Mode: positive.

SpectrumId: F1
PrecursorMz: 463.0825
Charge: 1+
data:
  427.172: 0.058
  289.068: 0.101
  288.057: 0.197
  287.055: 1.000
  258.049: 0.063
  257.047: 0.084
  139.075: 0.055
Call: Ion formula C21H19O12+; adduct and structure open. Class: Flavonoids. Observed at 5.4 min.
Ranked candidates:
  5% O=C(O)C1OC(Oc2cc3c(O)cc(O)cc3[o+]c2-c2ccc(O)c(O)c2)C(O)C(O)C1O as [M]+
  5% O=C(O)C1OC(Oc2cc(O)c3cc(O)c(-c4ccc(O)c(O)c4)[o+]c3c2)C(O)C(O)C1O as [M]+
  4% Luteolin 7-glucuronide, O=C(O)C1OC(Oc2cc(O)c3c(=O)cc(-c4ccc(O)c(O)c4)oc3c2)C(O)C(O)C1O as [M+H]+
  86% none of these

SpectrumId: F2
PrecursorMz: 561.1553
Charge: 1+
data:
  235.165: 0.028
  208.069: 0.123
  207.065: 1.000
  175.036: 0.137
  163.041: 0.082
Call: Ion formula C27H29O13+; adduct and structure open. Class: Organooxygen compounds. Observed at 7.6 min.

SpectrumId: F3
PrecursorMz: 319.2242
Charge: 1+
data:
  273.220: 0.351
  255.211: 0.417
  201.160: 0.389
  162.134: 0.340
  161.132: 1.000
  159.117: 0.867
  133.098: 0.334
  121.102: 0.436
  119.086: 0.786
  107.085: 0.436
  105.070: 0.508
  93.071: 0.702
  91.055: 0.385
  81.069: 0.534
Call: Ion formula C20H31O3+; adduct and structure open. Observed at 15.9 min.

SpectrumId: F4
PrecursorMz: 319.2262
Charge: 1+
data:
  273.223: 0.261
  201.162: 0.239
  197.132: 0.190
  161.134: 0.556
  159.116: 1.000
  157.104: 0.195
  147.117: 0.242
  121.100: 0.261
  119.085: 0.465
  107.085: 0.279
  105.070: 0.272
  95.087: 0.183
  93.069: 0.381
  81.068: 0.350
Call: Ion formula C20H31O3+; adduct and structure open. Observed at 15.9 min.
Ranked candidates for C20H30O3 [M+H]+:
  12% CC1=CC(=O)C(=O)C(C)CC(CO)C(C)CC2C=C(C)C2CC1
  88% none of these

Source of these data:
Source: Eremophila miniata
Instrument: micrOTOF-Q II
Study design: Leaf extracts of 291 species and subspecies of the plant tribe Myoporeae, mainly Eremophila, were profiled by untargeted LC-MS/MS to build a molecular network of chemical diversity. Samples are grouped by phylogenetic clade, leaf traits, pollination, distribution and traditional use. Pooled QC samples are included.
Sample metadata: phylogenetic clade: h10; setting: eremean; material: leaf extract
Data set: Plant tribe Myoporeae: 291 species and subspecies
